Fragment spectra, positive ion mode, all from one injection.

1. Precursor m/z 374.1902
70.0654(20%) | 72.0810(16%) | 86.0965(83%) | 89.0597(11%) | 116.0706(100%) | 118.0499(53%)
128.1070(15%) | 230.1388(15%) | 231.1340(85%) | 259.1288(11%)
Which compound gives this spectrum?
Ion C16H28N3O7+, likely [M+H]+ of C16H27N3O7; structure open. Class: Carboxylic acids and derivatives. Confidence 0.99. Elutes at 1.9 min.
Peak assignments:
  70.0654 C4H8N+
  72.0810 C4H10N+
  86.0965 C5H12N+
  89.0597 C4H9O2+
  116.0706 C5H10NO2+
  118.0499 C4H8NO3+
  128.1070 C7H14NO+
  230.1388 C11H20NO4+
  231.1340 C10H19N2O4+
  259.1288 C11H19N2O5+

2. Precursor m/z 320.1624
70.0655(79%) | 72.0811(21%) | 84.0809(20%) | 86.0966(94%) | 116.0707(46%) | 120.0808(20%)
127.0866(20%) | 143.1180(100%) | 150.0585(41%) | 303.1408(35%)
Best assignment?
Ion C13H26N3O4S+, likely [M+H]+ of C13H25N3O4S; structure open. Confidence 0.94. Elutes at 2.0 min.
Candidates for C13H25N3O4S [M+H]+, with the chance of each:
  Gly-Ile-Met, CCC(C)C(NC(=O)CN)C(=O)NC(CCSC)C(=O)O (0.17)
  not listed (0.83)
Peak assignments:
  70.0655 C4H8N+
  72.0811 C4H10N+
  84.0809 C5H10N+
  86.0966 C5H12N+
  116.0707 C5H10NO2+
  120.0808 C8H10N+
  127.0866 C6H11N2O+
  143.1180 C7H15N2O+
  150.0585 C5H12NO2S+

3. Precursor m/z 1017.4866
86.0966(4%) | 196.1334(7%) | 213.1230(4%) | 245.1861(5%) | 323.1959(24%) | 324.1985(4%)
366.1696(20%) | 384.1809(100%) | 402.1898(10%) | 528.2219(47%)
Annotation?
No confident match or formula. Elutes at 2.0 min.

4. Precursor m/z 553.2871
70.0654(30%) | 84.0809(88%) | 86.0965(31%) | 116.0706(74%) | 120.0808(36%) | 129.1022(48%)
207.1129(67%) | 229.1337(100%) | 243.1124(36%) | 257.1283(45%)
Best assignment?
Ion C26H41N4O9+, likely [M+H]+ of C26H40N4O9; structure open. Class: Carboxylic acids and derivatives. Confidence 0.97. Elutes at 2.0 min.
Candidates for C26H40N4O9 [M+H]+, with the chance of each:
  NCCCCC(NCC(=O)C(O)C(O)C(O)CO)C(=O)NC(Cc1ccccc1)C(=O)N1CCCC1C(=O)O (in silico) (0.13)
  NC(CCCCNCC(=O)C(O)C(O)C(O)CO)C(=O)NC(Cc1ccccc1)C(=O)N1CCCC1C(=O)O (in silico) (0.03)
  not listed (0.84)
Peak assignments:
  70.0654 C4H8N+
  84.0809 C5H10N+
  86.0965 C5H12N+
  116.0706 C5H10NO2+
  120.0808 C8H10N+
  129.1022 C6H13N2O+
  207.1129 C11H15N2O2+
  229.1337 C14H17N2O+
  243.1124 C14H15N2O2+
  257.1283 C15H17N2O2+

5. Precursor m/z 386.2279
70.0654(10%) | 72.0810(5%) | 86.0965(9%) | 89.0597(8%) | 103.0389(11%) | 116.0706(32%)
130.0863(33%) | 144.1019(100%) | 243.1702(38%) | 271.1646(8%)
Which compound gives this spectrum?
Ion C18H32N3O6+, likely [M+H]+ of C18H31N3O6; structure open. Confidence 0.98. Elutes at 2.1 min.
Peak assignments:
  70.0654 C4H8N+
  72.0810 C4H10N+
  86.0965 C5H12N+
  89.0597 C4H9O2+
  103.0389 C4H7O3+
  116.0706 C5H10NO2+
  130.0863 C6H12NO2+
  144.1019 C7H14NO2+
  243.1702 C12H23N2O3+
  271.1646 C13H23N2O4+

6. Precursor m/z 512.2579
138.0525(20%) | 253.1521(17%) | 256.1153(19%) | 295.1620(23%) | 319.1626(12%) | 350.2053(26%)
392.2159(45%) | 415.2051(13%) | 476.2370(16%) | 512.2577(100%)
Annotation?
Ion C22H39N3NaO9+, likely [M+Na]+ of C22H39N3O9; structure open. Class: Carboxylic acids and derivatives. Confidence 0.96. Elutes at 2.2 min.
Peak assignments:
  138.0525 C5H9NNaO2+
  253.1521 C11H22N2NaO3+
  256.1153 C10H19NNaO5+
  295.1620 C13H24N2NaO4+
  319.1626 C15H24N2NaO4+
  350.2053 C16H29N3NaO4+
  392.2159 C18H31N3NaO5+
  415.2051 C17H32N2NaO8+ loss of C5H7NO
  512.2577 C22H39N3NaO9+ (precursor)

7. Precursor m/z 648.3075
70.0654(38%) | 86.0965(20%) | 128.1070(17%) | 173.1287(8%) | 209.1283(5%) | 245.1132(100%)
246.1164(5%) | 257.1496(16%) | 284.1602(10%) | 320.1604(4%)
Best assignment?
Ion C27H46N5O13+, likely [M+H]+ of C27H45N5O13; structure open. Confidence 0.98. Elutes at 2.2 min.
Peak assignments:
  70.0654 C4H8N+
  86.0965 C5H12N+
  128.1070 C7H14NO+
  173.1287 C8H17N2O2+
  209.1283 C11H17N2O2+
  245.1132 C10H17N2O5+
  257.1496 C12H21N2O4+
  284.1602 C13H22N3O4+
  320.1604 C16H22N3O4+

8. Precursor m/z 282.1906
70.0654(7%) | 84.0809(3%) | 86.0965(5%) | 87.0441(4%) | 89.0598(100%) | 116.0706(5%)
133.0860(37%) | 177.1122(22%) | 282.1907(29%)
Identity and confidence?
Composition C12H28NO6+; not identified further. Confidence 1.00. Elutes at 2.2 min.
Peak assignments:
  89.0598 C4H9O2+
  177.1122 C8H17O4+
  282.1907 C12H28NO6+ (precursor)

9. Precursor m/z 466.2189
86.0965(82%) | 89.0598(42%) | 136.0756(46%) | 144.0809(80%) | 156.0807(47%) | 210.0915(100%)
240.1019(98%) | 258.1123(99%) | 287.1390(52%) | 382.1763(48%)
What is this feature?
Ion C22H32N3O8+, likely [M+H]+ of C22H31N3O8; structure open. Confidence 0.93. Elutes at 2.2 min.
Peak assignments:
  86.0965 C5H12N+
  89.0598 C4H9O2+
  136.0756 C8H10NO+
  144.0809 C10H10N+
  156.0807 C11H10N+
  210.0915 C14H12NO+
  240.1019 C15H14NO2+
  258.1123 C15H16NO3+
  287.1390 C16H19N2O3+
  382.1763 C21H24N3O4+ loss of CH8O4

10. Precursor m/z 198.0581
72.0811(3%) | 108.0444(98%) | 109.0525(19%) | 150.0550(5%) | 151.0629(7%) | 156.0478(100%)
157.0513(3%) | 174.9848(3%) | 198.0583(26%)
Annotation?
Composition C9H12NO2S+; not identified further. Class: Phenols. Confidence 1.00. Elutes at 2.2 min.
Peak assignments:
  108.0444 C6H6NO+ loss of C3H6OS
  109.0525 C6H7NO+•
  150.0550 C8H8NO2+ loss of CH4S
  156.0478 C7H10NOS+ loss of C2H2O
  198.0583 C9H12NO2S+ (precursor)

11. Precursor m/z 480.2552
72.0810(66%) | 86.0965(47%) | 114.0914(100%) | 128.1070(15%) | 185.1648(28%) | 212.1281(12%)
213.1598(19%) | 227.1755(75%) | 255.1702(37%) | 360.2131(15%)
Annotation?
Ion C20H38N3O10+, likely [M+H]+ of C20H37N3O10; structure open. Confidence 0.93. Elutes at 2.3 min.
Peak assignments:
  72.0810 C4H10N+
  86.0965 C5H12N+
  114.0914 C6H12NO+
  128.1070 C7H14NO+
  185.1648 C10H21N2O+
  212.1281 C11H18NO3+
  213.1598 C11H21N2O2+
  227.1755 C12H23N2O2+
  255.1702 C13H23N2O3+
  360.2131 C16H30N3O6+

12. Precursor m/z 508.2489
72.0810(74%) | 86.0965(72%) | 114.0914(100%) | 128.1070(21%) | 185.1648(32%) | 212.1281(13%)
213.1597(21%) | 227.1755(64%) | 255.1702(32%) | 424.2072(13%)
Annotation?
Ion C21H38N3O11+, likely [M+H]+ of C21H37N3O11; structure open. Confidence 0.91. Elutes at 2.3 min.
Peak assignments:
  72.0810 C4H10N+
  86.0965 C5H12N+
  114.0914 C6H12NO+
  128.1070 C7H14NO+
  185.1648 C10H21N2O+
  212.1281 C11H18NO3+
  213.1597 C11H21N2O2+
  227.1755 C12H23N2O2+
  255.1702 C13H23N2O3+
  424.2072 C20H30N3O7+ loss of CH8O4

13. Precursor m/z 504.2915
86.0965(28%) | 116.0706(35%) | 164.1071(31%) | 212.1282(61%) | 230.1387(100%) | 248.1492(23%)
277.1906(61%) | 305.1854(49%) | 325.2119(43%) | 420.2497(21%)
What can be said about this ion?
Ion C23H42N3O9+, likely [M+H]+ of C23H41N3O9; structure open. Confidence 0.98. Elutes at 2.3 min.
Peak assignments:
  86.0965 C5H12N+
  116.0706 C5H10NO2+
  164.1071 C10H14NO+
  212.1282 C11H18NO3+
  230.1387 C11H20NO4+
  248.1492 C11H22NO5+
  277.1906 C16H25N2O2+
  325.2119 C17H29N2O4+
  420.2497 C22H34N3O5+ loss of CH8O4

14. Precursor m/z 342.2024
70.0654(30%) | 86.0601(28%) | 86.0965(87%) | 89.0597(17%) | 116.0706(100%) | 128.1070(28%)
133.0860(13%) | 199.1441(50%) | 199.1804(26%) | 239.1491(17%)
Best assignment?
Ion C16H28N3O5+, likely [M+H]+ of C16H27N3O5; structure open. Confidence 0.98. Elutes at 2.4 min.
Peak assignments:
  70.0654 C4H8N+
  86.0601 C4H8NO+
  86.0965 C5H12N+
  89.0597 C4H9O2+
  116.0706 C5H10NO2+
  128.1070 C7H14NO+
  199.1441 C10H19N2O2+
  199.1804 C11H23N2O+

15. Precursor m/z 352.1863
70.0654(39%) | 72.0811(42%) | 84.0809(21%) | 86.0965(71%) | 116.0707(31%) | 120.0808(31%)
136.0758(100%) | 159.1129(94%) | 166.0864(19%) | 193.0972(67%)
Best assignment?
Ion C17H26N3O5+, likely [M+H]+ of C17H25N3O5; structure open. Confidence 0.98. Elutes at 2.5 min.
Candidates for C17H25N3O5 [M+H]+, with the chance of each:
  Gly-Tyr-Ile, CCC(C)C(NC(=O)C(Cc1ccc(O)cc1)NC(=O)CN)C(=O)O (0.11)
  Gly-Tyr-Leu, CC(C)CC(NC(=O)C(Cc1ccc(O)cc1)NC(=O)CN)C(=O)O (0.10)
  not listed (0.79)
Peak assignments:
  70.0654 C4H8N+
  72.0811 C4H10N+
  84.0809 C5H10N+
  86.0965 C5H12N+
  116.0707 C5H10NO2+
  120.0808 C8H10N+
  136.0758 C8H10NO+
  159.1129 C7H15N2O2+
  166.0864 C9H12NO2+
  193.0972 C10H13N2O2+

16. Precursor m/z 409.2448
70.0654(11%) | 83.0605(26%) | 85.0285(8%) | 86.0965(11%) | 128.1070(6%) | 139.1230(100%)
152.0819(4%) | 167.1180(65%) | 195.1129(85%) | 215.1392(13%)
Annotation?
Ion C20H33N4O5+, likely [M+H]+ of C20H32N4O5; structure open. Confidence 0.95. Elutes at 2.6 min.
Candidates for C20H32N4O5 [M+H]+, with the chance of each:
  CC(C)C(NC(=O)C1CCCN1C(=O)C1CCCN1C(=O)C1CCCN1)C(=O)O (in silico) (0.07)
  CC(C)C(NC(=O)C1CCCN1C(=O)C1CCCN1)C(=O)N1CCCC1C(=O)O (in silico) (0.05)
  not listed (0.88)
Peak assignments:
  70.0654 C4H8N+
  83.0605 C4H7N2+
  85.0285 C4H5O2+
  86.0965 C5H12N+
  128.1070 C7H14NO+
  139.1230 C8H15N2+
  152.0819 C7H10N3O+
  167.1180 C9H15N2O+
  195.1129 C10H15N2O2+
  215.1392 C10H19N2O3+

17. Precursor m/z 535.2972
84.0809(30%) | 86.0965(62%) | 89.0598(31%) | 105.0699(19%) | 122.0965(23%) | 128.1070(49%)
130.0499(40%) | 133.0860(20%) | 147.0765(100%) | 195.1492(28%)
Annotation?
Ion C23H43N4O10+, likely [M+H]+ of C23H42N4O10; structure open. Confidence 0.99. Elutes at 2.6 min.
Peak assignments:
  84.0809 C5H10N+
  86.0965 C5H12N+
  89.0598 C4H9O2+
  105.0699 C8H9+
  122.0965 C8H12N+
  128.1070 C7H14NO+
  130.0499 C5H8NO3+
  147.0765 C5H11N2O3+
  195.1492 C11H19N2O+

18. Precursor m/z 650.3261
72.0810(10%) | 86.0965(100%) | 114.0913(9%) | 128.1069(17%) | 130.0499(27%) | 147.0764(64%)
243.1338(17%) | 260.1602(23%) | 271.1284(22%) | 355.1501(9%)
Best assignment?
Ion C27H48N5O13+, likely [M+H]+ of C27H47N5O13; structure open. Class: Carboxylic acids and derivatives. Confidence 0.97. Elutes at 2.8 min.
Peak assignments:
  72.0810 C4H10N+
  86.0965 C5H12N+
  114.0913 C6H12NO+
  128.1069 C7H14NO+
  130.0499 C5H8NO3+
  147.0764 C5H11N2O3+
  243.1338 C11H19N2O4+
  260.1602 C11H22N3O4+
  271.1284 C12H19N2O5+
  355.1501 C16H23N2O7+

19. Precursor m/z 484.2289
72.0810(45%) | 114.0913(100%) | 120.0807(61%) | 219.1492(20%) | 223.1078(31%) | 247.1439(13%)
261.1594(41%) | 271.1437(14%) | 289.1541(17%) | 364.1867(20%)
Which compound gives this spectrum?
Ion C22H34N3O9+, likely [M+H]+ of C22H33N3O9; structure open. Confidence 0.90. Elutes at 2.8 min.
Candidates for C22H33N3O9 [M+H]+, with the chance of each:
  CC(C)C(NC1OC(CO)C(O)C(O)C1O)C(=O)NC(Cc1ccccc1)C(=O)NCC(=O)O (in silico) (0.13)
  not listed (0.87)
Peak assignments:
  72.0810 C4H10N+
  114.0913 C6H12NO+
  120.0807 C8H10N+
  219.1492 C13H19N2O+
  223.1078 C11H15N2O3+
  247.1439 C14H19N2O2+
  261.1594 C15H21N2O2+
  271.1437 C16H19N2O2+
  289.1541 C16H21N2O3+
  364.1867 C18H26N3O5+

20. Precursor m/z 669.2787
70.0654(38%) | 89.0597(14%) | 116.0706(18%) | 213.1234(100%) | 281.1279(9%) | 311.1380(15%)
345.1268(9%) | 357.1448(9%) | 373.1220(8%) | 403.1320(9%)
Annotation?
Level 4: C36H39F3N2O7 | [M+H]+. Elutes at 2.8 min.
Peak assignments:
  70.0654 C4H8N+
  116.0706 C5H10NO2+
  213.1234 C10H17N2O3+
  281.1279 C17H17N2O2+
  311.1380 C18H19N2O3+

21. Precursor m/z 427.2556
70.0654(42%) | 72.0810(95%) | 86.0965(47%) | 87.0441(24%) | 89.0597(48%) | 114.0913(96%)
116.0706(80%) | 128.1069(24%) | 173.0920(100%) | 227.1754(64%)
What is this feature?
Ion C20H35N4O6+, likely [M+H]+ of C20H34N4O6; structure open. Confidence 0.99. Elutes at 2.9 min.
Peak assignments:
  70.0654 C4H8N+
  72.0810 C4H10N+
  86.0965 C5H12N+
  87.0441 C4H7O2+
  89.0597 C4H9O2+
  114.0913 C6H12NO+
  116.0706 C5H10NO2+
  128.1069 C7H14NO+
  173.0920 C7H13N2O3+
  227.1754 C12H23N2O2+

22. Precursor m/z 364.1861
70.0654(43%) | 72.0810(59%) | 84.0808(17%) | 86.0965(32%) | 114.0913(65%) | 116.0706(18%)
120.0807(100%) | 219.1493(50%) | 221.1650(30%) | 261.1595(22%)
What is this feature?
Ion C18H26N3O5+, likely [M+H]+ of C18H25N3O5; structure open. Confidence 0.97. Elutes at 2.9 min.
Peak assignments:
  70.0654 C4H8N+
  72.0810 C4H10N+
  84.0808 C5H10N+
  86.0965 C5H12N+
  114.0913 C6H12NO+
  116.0706 C5H10NO2+
  120.0807 C8H10N+
  219.1493 C13H19N2O+
  221.1650 C13H21N2O+
  261.1595 C15H21N2O2+

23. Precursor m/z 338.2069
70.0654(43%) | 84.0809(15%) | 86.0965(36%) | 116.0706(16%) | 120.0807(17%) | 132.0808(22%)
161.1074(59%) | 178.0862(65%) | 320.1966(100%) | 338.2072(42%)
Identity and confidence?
Ion formula probably C17H28N3O4+. Confidence 0.83. Elutes at 3.0 min.
Peak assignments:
  70.0654 C4H8N+
  84.0809 C5H10N+
  86.0965 C5H12N+
  116.0706 C5H10NO2+
  120.0807 C8H10N+
  132.0808 C9H10N+
  161.1074 C10H13N2+
  178.0862 C10H12NO2+
  320.1966 C17H26N3O3+ loss of H2O
  338.2072 C17H28N3O4+ (precursor)

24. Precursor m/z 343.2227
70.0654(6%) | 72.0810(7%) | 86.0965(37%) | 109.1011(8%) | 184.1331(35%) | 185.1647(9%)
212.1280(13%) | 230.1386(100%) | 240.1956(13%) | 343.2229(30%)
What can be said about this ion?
Ion C17H31N2O5+, likely [M+H]+ of C17H30N2O5; structure open. Confidence 0.78. Elutes at 3.0 min.
Peak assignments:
  70.0654 C4H8N+
  72.0810 C4H10N+
  86.0965 C5H12N+
  109.1011 C8H13+
  184.1331 C10H18NO2+
  185.1647 C10H21N2O+
  212.1280 C11H18NO3+
  230.1386 C11H20NO4+
  240.1956 C14H26NO2+
  343.2229 C17H31N2O5+ (precursor)

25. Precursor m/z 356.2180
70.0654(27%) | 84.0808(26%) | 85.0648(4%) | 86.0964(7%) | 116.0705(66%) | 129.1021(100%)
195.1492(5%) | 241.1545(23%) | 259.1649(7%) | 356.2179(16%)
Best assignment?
Ion C17H30N3O5+, likely [M+H]+ of C17H29N3O5; structure open. Confidence 1.00. Elutes at 3.0 min.
Peak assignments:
  70.0654 C4H8N+
  84.0808 C5H10N+
  86.0964 C5H12N+
  116.0705 C5H10NO2+
  129.1021 C6H13N2O+
  195.1492 C11H19N2O+
  241.1545 C12H21N2O3+
  259.1649 C12H23N2O4+ loss of C5H7NO
  356.2179 C17H30N3O5+ (precursor)

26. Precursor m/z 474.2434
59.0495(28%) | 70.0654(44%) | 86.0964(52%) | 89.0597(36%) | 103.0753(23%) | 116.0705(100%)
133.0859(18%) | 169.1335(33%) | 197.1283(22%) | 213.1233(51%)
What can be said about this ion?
Ion C21H36N3O9+, likely [M+H]+ of C21H35N3O9; structure open. Confidence 0.94. Elutes at 3.0 min.
Peak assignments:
  59.0495 C3H7O+
  70.0654 C4H8N+
  86.0964 C5H12N+
  89.0597 C4H9O2+
  103.0753 C5H11O2+
  116.0705 C5H10NO2+
  169.1335 C9H17N2O+
  197.1283 C10H17N2O2+
  213.1233 C10H17N2O3+

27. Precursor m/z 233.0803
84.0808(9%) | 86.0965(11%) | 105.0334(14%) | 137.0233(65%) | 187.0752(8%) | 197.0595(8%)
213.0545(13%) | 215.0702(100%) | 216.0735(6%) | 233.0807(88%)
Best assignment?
Level 4: C13H12O4 | [M+H]+. Elutes at 3.0 min.
Peak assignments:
  105.0334 C7H5O+
  137.0233 C7H5O3+ loss of C6H8O
  187.0752 C12H11O2+ loss of CH2O2
  197.0595 C13H9O2+ loss of 2 H2O
  215.0702 C13H11O3+ loss of H2O
  233.0807 C13H13O4+ (precursor)

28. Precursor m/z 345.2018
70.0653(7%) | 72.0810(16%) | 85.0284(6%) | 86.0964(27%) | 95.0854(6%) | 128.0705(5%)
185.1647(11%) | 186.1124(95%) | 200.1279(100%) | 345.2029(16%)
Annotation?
Ion C16H29N2O6+, likely [M+H]+ of C16H28N2O6; structure open. Class: Carboxylic acids and derivatives. Confidence 1.00. Elutes at 3.1 min.
Peak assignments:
  70.0653 C4H8N+
  72.0810 C4H10N+
  85.0284 C4H5O2+
  86.0964 C5H12N+
  95.0854 C7H11+
  128.0705 C6H10NO2+
  185.1647 C10H21N2O+
  186.1124 C9H16NO3+
  200.1279 C10H18NO3+
  345.2029 C16H29N2O6+ (precursor)

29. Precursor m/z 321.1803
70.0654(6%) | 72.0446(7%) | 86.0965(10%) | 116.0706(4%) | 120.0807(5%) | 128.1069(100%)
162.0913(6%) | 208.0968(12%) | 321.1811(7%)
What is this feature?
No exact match. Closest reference: H-Leu-Phe-OH, CC(C)CC(N)C(=O)NC(Cc1ccccc1)C(=O)O ([M+H]+ 279.1703), shifted by +42.0106 (+C2H2O). Likely C17H24N2O4, observed as [M+H]+. The formula is firmer than the structure. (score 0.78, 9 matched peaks). Elutes at 3.1 min.
Peak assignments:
  70.0654 C4H8N+
  86.0965 C5H12N+
  116.0706 C5H10NO2+
  120.0807 C8H10N+
  128.1069 C7H14NO+
  162.0913 C10H12NO+
  208.0968 C11H14NO3+
  321.1811 C17H25N2O4+ (precursor)

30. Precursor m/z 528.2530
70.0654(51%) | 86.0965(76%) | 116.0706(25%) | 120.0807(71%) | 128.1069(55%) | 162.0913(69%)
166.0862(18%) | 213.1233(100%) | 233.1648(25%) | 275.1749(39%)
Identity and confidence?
Ion C24H38N3O10+, likely [M+H]+ of C24H37N3O10; structure open. Confidence 0.96. Elutes at 3.1 min.
Peak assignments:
  70.0654 C4H8N+
  86.0965 C5H12N+
  116.0706 C5H10NO2+
  120.0807 C8H10N+
  128.1069 C7H14NO+
  162.0913 C10H12NO+
  166.0862 C9H12NO2+
  213.1233 C10H17N2O3+
  233.1648 C14H21N2O+
  275.1749 C16H23N2O2+

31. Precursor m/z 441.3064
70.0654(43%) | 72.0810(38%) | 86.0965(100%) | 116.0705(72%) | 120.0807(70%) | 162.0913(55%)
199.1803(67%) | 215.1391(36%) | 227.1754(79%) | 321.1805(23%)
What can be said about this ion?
Ion C22H41N4O5+, likely [M+H]+ of C22H40N4O5; structure open. Confidence 0.95. Elutes at 3.2 min.
Peak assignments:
  70.0654 C4H8N+
  72.0810 C4H10N+
  86.0965 C5H12N+
  116.0705 C5H10NO2+
  120.0807 C8H10N+
  162.0913 C10H12NO+
  199.1803 C11H23N2O+
  215.1391 C10H19N2O3+
  227.1754 C12H23N2O2+

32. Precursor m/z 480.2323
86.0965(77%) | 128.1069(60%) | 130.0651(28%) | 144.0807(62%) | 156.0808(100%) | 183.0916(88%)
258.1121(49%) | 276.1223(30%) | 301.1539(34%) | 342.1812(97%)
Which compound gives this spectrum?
Ion C23H34N3O8+, likely [M+H]+ of C23H33N3O8; structure open. Confidence 0.93. Elutes at 3.3 min.
Peak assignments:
  86.0965 C5H12N+
  128.1069 C7H14NO+
  130.0651 C9H8N+
  144.0807 C10H10N+
  156.0808 C11H10N+
  183.0916 C12H11N2+
  258.1121 C15H16NO3+
  276.1223 C15H18NO4+
  301.1539 C17H21N2O3+
  342.1812 C19H24N3O3+

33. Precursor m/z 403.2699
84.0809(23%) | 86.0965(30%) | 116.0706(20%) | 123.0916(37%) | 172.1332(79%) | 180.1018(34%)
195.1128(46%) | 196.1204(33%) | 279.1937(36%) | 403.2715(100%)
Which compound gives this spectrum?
C22H35N4O3+ fits the precursor and fragments; [M+H]+ of C22H34N4O3. Structure not assigned. Elutes at 3.6 min.
Peak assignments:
  84.0809 C5H10N+
  86.0965 C5H12N+
  116.0706 C5H10NO2+
  123.0916 C7H11N2+
  172.1332 C9H18NO2+
  180.1018 C10H14NO2+
  195.1128 C10H15N2O2+
  196.1204 C10H16N2O2+•
  279.1937 C15H25N3O2+•
  403.2715 C22H35N4O3+ (precursor)

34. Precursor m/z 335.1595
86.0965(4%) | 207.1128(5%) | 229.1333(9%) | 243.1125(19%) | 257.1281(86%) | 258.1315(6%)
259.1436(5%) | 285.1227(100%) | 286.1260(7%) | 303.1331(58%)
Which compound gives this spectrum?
Ion C17H23N2O5+, likely [M+H]+ of C17H22N2O5; structure open. Confidence 0.98. Elutes at 3.6 min.
Peak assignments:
  86.0965 C5H12N+
  207.1128 C11H15N2O2+
  229.1333 C14H17N2O+
  243.1125 C14H15N2O2+ loss of C3H8O3
  257.1281 C15H17N2O2+ loss of C2H6O3
  259.1436 C15H19N2O2+ loss of C2H4O3
  285.1227 C16H17N2O3+ loss of CH6O2
  303.1331 C16H19N2O4+ loss of CH4O

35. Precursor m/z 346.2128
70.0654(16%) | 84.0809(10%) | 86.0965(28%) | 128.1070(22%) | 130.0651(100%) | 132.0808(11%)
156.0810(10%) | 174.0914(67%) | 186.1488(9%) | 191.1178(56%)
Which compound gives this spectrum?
Ion C19H28N3O3+, likely [M+H]+ of C19H27N3O3; structure open. Confidence 0.97. Elutes at 3.7 min.
Peak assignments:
  70.0654 C4H8N+
  84.0809 C5H10N+
  86.0965 C5H12N+
  128.1070 C7H14NO+
  130.0651 C9H8N+
  132.0808 C9H10N+
  156.0810 C11H10N+
  174.0914 C11H12NO+
  186.1488 C10H20NO2+
  191.1178 C11H15N2O+

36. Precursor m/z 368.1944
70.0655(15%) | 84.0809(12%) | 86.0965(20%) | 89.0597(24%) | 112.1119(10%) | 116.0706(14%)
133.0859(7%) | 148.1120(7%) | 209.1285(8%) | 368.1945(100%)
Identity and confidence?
Ion C19H27N3NaO3+, likely [M+Na]+ of C19H27N3O3; structure open. This ion alone may not settle the call. Confidence 0.92. Elutes at 3.7 min.
Peak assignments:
  70.0655 C4H8N+
  84.0809 C5H10N+
  86.0965 C5H12N+
  112.1119 C7H14N+
  116.0706 C5H10NO2+
  148.1120 C10H14N+
  209.1285 C11H17N2O2+
  368.1945 C19H27N3NaO3+ (precursor)

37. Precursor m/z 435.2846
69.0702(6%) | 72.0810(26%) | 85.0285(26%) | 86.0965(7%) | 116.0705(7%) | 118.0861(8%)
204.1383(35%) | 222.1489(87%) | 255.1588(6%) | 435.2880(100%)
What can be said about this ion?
Unknown. Elutes at 3.8 min.

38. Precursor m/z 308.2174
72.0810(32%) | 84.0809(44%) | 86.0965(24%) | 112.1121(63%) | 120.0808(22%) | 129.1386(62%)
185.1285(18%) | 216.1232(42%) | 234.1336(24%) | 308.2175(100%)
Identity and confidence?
Ion C13H30N3O5+, likely [M+H]+ of C13H29N3O5; structure open. Confidence 0.94. Elutes at 3.9 min.
Peak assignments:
  72.0810 C4H10N+
  84.0809 C5H10N+
  86.0965 C5H12N+
  112.1121 C7H14N+
  120.0808 C8H10N+
  129.1386 C7H17N2+
  216.1232 C10H18NO4+ loss of C3H12N2O
  234.1336 C10H20NO5+ loss of C3H10N2
  308.2175 C13H30N3O5+ (precursor)

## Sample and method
Sample origin: Homo sapiens
MS platform: Q Exactive
Study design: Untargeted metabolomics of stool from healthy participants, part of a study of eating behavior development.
Material: stool
Clinical group: healthy
Extract: ethanol-water (9:1)
Method: C18 RP-UHPLC, Q Exactive, positive mode
Project: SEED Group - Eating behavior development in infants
